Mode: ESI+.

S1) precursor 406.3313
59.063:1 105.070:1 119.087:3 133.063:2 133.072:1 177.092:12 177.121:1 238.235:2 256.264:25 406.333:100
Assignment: Ion formula C25H44NO3+; adduct and structure open. It comes off at 3.8 min.
Peaks:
177.092 C11H13O2+
256.264 C16H34NO+
406.333 C25H44NO3+ precursor

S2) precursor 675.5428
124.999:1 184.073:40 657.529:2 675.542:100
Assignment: C37H76N2O6P+; most likely C37H75N2O6P as [M+H]+. No structure assigned. Class: Sphingolipids. It comes off at 5.1 min.
Peaks:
184.073 C5H15NO4P+
657.529 C37H74N2O5P+ (loss of H2O)
675.542 C37H76N2O6P+ precursor

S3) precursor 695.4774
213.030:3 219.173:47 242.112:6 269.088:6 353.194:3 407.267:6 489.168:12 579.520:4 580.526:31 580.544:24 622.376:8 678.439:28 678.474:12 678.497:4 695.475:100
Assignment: No confident match or formula. It comes off at 4.1 min.

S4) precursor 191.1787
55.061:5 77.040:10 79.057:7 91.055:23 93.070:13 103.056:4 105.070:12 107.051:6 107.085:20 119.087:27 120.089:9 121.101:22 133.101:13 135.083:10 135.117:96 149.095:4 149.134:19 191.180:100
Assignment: Ion formula C14H23+; adduct and structure open. It comes off at 0.8 min.
Peaks:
91.055 C7H7+
93.070 C7H9+ (loss of C7H14)
105.070 C8H9+ (loss of C6H14)
107.085 C8H11+ (loss of C6H12)
121.101 C9H13+ (loss of C5H10)
133.101 C10H13+ (loss of C4H10)
135.117 C10H15+ (loss of C4H8)
149.134 C11H17+ (loss of C3H6)
191.180 C14H23+ precursor

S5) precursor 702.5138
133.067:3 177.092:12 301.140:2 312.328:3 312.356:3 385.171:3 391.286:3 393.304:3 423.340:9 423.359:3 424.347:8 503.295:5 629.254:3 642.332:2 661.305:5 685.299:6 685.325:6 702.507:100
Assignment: No confident match or formula. It comes off at 3.6 min.

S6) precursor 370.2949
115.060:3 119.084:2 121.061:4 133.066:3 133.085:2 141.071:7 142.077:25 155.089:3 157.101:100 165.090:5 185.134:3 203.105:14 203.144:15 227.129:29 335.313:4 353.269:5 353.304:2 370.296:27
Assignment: Ion formula probably C21H40NO4+. It comes off at 1.6 min.
Peaks:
142.077 C11H10+•
157.101 C12H13+
165.090 C10H13O2+
203.105 C13H15O2+
203.144 C14H19O+
227.129 C12H19O4+
353.269 C21H37O4+ (loss of NH3)
370.296 C21H40NO4+ precursor

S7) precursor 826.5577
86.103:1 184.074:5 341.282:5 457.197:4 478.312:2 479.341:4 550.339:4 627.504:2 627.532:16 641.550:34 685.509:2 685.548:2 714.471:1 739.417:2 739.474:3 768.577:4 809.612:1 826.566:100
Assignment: [M+H]+ of PS 39:4, C45H80NO10P (rule-based lipid annotation). It comes off at 6.1 min.
Peaks:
341.282 C24H37O+
457.197 C22H34O8P+
627.532 C41H71O4+
641.550 C42H73O4+
685.509 C42H69O7+
826.566 C45H81NO10P+ precursor

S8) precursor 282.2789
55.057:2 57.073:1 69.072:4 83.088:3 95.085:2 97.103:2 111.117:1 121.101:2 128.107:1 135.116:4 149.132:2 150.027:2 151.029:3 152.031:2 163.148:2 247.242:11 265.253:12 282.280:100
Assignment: C18H36NO+; most likely C18H35NO as [M+H]+. No structure assigned. Class: Fatty Acyls. It comes off at 2.7 min.
Peaks:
95.085 C7H11+
111.117 C8H15+
121.101 C9H13+
128.107 C7H14NO+
135.116 C10H15+
149.132 C11H17+
247.242 C18H31+ (loss of H2O + NH3)
265.253 C18H33O+ (loss of NH3)
282.280 C18H36NO+ precursor

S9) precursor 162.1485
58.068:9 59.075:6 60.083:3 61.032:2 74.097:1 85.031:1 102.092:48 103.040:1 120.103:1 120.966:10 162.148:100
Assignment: Ion formula C8H20NO2+; adduct and structure open. It comes off at 0.4 min.
Peaks:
102.092 C5H12NO+ (loss of C3H8O)
162.148 C8H20NO2+ precursor
Chance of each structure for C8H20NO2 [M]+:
CCCOC(O)C[N+](C)(C)C (in silico) (14%)
CC(C)OC(O)C[N+](C)(C)C (in silico) (7%)
2,4-dihydroxypentyl(trimethyl)azanium, CC(O)CC(O)C[N+](C)(C)C (4%)
none of these (75%)

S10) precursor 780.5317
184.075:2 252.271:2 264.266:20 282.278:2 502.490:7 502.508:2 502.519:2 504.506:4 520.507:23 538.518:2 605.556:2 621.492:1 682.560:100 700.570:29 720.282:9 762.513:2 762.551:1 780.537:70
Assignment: C40H77NO11S, [M+H]+: SHexCer 34:1;O2 or an isomer (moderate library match). Class: sulfatide. It comes off at 5.0 min.
Peaks:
184.075 C12H10NO+
282.278 C18H36NO+
520.507 C34H66NO2+
538.518 C34H68NO3+
682.560 C40H76NO7+ (loss of H2O4S)
780.537 C40H78NO11S+ precursor

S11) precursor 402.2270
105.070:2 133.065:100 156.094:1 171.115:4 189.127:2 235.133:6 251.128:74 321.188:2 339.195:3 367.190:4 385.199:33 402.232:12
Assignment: Ion formula probably C23H32NO5+. It comes off at 0.9 min.
Peaks:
133.065 C9H9O+
235.133 C14H19O3+
251.128 C14H19O4+
385.199 C23H29O5+ (loss of NH3)
402.232 C23H32NO5+ precursor

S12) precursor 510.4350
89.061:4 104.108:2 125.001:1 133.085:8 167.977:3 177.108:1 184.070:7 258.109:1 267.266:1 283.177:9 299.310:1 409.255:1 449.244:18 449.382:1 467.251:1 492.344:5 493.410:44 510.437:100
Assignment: C27H60NO7+; most likely C27H56O7 as [M+NH4]+. No structure assigned. Class: Organooxygen compounds. It comes off at 3.0 min.
Peaks:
283.177 C12H27O7+
493.410 C27H57O7+ (loss of NH3)
510.437 C27H60NO7+ precursor
Chance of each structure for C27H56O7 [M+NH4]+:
CCCCCCCCCCCCCCCOCCOCCOCCOCCOCCOCCO (51%)
none of these (49%)

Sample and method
Run type: pooled QC
Study: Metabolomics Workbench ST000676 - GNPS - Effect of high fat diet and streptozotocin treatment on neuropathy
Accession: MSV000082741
